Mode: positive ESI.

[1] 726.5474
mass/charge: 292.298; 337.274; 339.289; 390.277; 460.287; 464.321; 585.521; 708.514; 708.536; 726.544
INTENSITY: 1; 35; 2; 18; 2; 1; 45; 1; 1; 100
ann: -; C21H37O3+; C21H39O3+; C20H41NO4P+; C23H43NO6P+; -; -; -; -; C41H77NO7P+ precursor
Result: Lipid PE O-36:4 (C41H76NO7P, [M+H]+); chains and positions are not fixed. Observed at 6.8 min.

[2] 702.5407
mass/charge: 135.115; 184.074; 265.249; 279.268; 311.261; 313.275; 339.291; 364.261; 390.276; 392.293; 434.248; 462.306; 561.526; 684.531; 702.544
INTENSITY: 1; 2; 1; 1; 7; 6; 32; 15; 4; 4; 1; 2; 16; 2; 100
ann: -; C5H15NO4P+; -; -; C19H35O3+; C19H37O3+; C21H39O3+; C18H39NO4P+; C20H41NO4P+; C20H43NO4P+; -; -; C37H69O3+; C39H75NO6P+ (H2O lost); C39H77NO7P+ precursor
Result: The ion is C39H77NO7P+. Observed at 7.2 min.

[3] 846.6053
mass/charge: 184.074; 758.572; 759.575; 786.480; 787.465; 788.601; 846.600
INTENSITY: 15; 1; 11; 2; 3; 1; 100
ann: C5H15NO4P+; -; -; -; -; C47H83NO6P+ (C2H2O2 lost); C49H85NO8P+ precursor
Result: Precursor ion composition C49H85NO8P+; no structure assigned. Observed at 6.6 min.

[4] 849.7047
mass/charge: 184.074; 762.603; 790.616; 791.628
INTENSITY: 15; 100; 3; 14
ann: C5H15NO4P+; C42H85NO8P+ (C5H13N lost); -; C43H88N2O8P+ (C4H10 lost)
Result: The ion is C47H98N2O8P+. Observed at 7.4 min.

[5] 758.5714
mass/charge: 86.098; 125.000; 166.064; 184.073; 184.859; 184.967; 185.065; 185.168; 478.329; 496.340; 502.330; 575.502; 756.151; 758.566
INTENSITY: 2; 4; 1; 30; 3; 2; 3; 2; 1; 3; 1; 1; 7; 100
ann: -; C2H6O4P+; -; C5H15NO4P+; -; -; -; -; -; C24H51NO7P+; C26H49NO6P+; C37H67O4+; -; C42H81NO8P+ precursor
Result: [M+H]+ of PC 34:2, C42H80NO8P (rule-based lipid annotation). Sum composition; the individual chains are not resolved. Observed at 6.4 min.

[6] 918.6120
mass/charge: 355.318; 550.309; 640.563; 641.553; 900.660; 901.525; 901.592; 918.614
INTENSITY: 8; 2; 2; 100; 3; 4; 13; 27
ann: -; -; -; C42H73O4+; -; -; -; C48H89NO13P+ precursor
Result: phosphatidylinositol; PI 39:4; C48H85O13P; [M+NH4]+. Observed at 6.1 min.

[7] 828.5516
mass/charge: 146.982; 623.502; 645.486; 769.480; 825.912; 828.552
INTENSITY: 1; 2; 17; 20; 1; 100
ann: -; -; -; C43H71NaO8P+ (C3H9N lost); -; C46H80NNaO8P+ precursor
Result: Ion C46H80NNaO8P+, likely [M+Na]+ of C46H80NO8P; structure open. Observed at 6.1 min.

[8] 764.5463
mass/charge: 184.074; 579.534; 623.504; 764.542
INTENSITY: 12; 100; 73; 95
ann: -; C37H71O4+; C34H72O7P+; C40H79NO10P+ precursor
Result: Level 3: PS 34:0 | C40H78NO10P | [M+H]+. Sum composition; the individual chains are not resolved. Observed at 6.2 min.

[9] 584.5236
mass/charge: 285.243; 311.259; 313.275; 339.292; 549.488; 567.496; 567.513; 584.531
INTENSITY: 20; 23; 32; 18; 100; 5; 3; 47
ann: C17H33O3+; C19H35O3+; C19H37O3+; C21H39O3+; C35H65O4+ (H2O + NH3 lost); -; -; C35H70NO5+ precursor
Result: Level 3: DG 32:1 | C35H66O5 | [M+NH4]+. Sum composition; the individual chains are not resolved. Observed at 7.4 min.

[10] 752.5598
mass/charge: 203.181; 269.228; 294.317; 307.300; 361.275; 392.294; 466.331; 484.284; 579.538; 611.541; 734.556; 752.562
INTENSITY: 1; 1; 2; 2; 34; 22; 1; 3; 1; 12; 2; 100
ann: C15H23+; -; C20H40N+; C21H39O+; C23H37O3+; -; -; C25H43NO6P+; -; C41H71O3+; C43H77NO6P+ (H2O lost); C43H79NO7P+ precursor
Result: Lipid PE O-38:5 (C43H78NO7P, [M+H]+); chains and positions are not fixed. Observed at 7.3 min.

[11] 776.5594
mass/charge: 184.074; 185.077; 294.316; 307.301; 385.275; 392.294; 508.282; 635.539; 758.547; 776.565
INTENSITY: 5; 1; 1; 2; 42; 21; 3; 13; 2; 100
ann: C5H15NO4P+; -; -; C21H39O+; -; -; C27H43NO6P+; -; -; C45H79NO7P+ precursor
Result: The ion is C45H79NO7P+. Likely class: Glycerophospholipids. Observed at 7.2 min.

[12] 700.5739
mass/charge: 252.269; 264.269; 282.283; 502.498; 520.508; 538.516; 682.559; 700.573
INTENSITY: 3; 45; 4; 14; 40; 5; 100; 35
ann: -; C18H34N+; -; C34H64NO+; C34H66NO2+; -; -; C40H78NO8+ precursor
Result: HexCer 18:1;O2/16:0, C40H77NO8, [M+H]+; hexosylceramide by its class-specific fragments. Observed at 6.1 min.

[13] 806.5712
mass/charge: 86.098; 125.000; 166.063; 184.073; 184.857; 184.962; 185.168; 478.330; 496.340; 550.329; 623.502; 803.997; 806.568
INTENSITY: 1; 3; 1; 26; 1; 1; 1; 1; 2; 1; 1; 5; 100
ann: C5H12N+; C2H6O4P+; -; C5H15NO4P+; -; -; -; -; C24H51NO7P+; -; -; -; C46H81NO8P+ precursor
Result: Lipid: PC 38:6 (C46H80NO8P, [M+H]+). Sum composition; the individual chains are not resolved. Observed at 6.2 min.

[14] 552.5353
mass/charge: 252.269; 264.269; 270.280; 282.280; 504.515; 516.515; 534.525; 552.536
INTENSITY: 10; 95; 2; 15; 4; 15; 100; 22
ann: C17H34N+; C18H34N+; -; C18H36NO+; C34H66NO+ (CH4O2 lost); C35H66NO+ (2 H2O lost); C35H68NO2+ (H2O lost); C35H70NO3+ precursor
Result: ceramide; Cer 18:1;O2/17:0; C35H69NO3; [M+H]+. Double-bond positions are not determined. Observed at 7.1 min.

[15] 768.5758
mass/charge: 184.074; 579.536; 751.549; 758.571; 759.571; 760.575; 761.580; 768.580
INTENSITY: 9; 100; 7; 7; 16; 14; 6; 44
ann: -; C37H71O4+; C40H80O10P+ (NH3 lost); -; -; -; -; C40H83NO10P+ precursor
Result: phosphatidylglycerol (or its isomer BMP); PG 34:0; C40H79O10P; [M+NH4]+. Observed at 6.3 min.

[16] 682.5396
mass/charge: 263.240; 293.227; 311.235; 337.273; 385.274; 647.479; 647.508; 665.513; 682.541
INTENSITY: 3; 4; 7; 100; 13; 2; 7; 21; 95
ann: -; -; -; -; C25H37O3+; -; C43H67O4+ (H2O + NH3 lost); C43H69O5+ (NH3 lost); C43H72NO5+ precursor
Result: diacylglycerol; DG 18:2_22:6; C43H68O5; [M+NH4]+. Double-bond positions are not determined. Observed at 7.1 min.

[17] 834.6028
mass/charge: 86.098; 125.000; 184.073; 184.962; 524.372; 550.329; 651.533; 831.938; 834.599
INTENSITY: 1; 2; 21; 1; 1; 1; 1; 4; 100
ann: -; C2H6O4P+; C5H15NO4P+; -; -; -; -; -; C48H85NO8P+ precursor
Result: PC 40:6, C48H84NO8P, [M+H]+; phosphatidylcholine by its class-specific fragments. Only the total of carbons and double bonds is known. Observed at 6.9 min.

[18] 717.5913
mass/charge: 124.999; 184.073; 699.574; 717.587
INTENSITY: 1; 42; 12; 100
ann: -; C5H15NO4P+; -; C40H82N2O6P+ precursor
Result: Fragments are those of a sphingomyelin. Mass fits SM 35:1;O2, C40H81N2O6P, as [M+H]+. Observed at 5.8 min.

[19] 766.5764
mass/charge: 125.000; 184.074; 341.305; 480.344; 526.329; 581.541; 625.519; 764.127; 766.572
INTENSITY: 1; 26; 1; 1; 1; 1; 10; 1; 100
ann: -; C5H15NO4P+; -; -; C28H49NO6P+; -; -; -; C44H81NO7P+ precursor
Result: [M+H]+ of PC O-36:5, C44H80NO7P (rule-based lipid annotation). Observed at 6.6 min.

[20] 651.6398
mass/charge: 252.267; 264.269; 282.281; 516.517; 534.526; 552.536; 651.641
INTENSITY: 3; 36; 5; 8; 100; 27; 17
ann: -; C18H34N+; C18H36NO+; -; C35H68NO2+; C35H70NO3+ (C6H13N lost); C41H83N2O3+ precursor
Result: Lipid Cer 41:2;O2 (C41H79NO3, [M+NH4]+); chains and positions are not fixed. Observed at 7.2 min.

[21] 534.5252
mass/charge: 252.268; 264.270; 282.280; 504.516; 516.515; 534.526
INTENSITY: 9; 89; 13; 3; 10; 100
ann: C17H34N+; C18H34N+; C18H36NO+; -; C35H66NO+ (H2O lost); C35H68NO2+ precursor
Result: The ion is C35H68NO2+. Observed at 7.1 min.

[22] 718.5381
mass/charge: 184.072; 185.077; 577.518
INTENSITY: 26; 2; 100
ann: C9H12O4+•; -; C37H69O4+
Result: The ion is C39H77NO8P+. Likely class: Glycerophospholipids. Observed at 6.9 min.

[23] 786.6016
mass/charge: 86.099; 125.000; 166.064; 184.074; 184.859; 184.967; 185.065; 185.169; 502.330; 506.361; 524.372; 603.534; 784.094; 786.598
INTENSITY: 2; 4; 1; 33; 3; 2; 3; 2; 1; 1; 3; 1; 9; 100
ann: -; C2H6O4P+; -; C5H15NO4P+; -; -; -; -; -; -; C26H55NO7P+; C39H71O4+; -; C44H85NO8P+ precursor
Result: Level 3: PC 36:2 | C44H84NO8P | [M+H]+. Sum composition; the individual chains are not resolved. Observed at 7.0 min.

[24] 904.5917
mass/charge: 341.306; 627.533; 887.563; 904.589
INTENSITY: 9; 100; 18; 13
ann: C21H41O3+; C41H71O4+; C47H84O13P+ (NH3 lost); C47H87NO13P+ precursor
Result: Ion C47H87NO13P+, likely [M+NH4]+ of C47H83O13P; structure open. Likely class: Glycerophospholipids. Observed at 5.7 min.

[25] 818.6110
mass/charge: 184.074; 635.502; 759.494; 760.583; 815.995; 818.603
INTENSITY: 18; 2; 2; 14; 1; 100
ann: C5H15NO4P+; -; -; C46H81O6P+•; -; C48H85NO7P+ precursor
Result: [M+H]+ of PC O-40:7, C48H84NO7P (rule-based lipid annotation). Observed at 6.7 min.

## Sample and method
Sample origin: Mus musculus
Enos background: +/+
Genotype: db/m
Material: plasma
Health: control
Data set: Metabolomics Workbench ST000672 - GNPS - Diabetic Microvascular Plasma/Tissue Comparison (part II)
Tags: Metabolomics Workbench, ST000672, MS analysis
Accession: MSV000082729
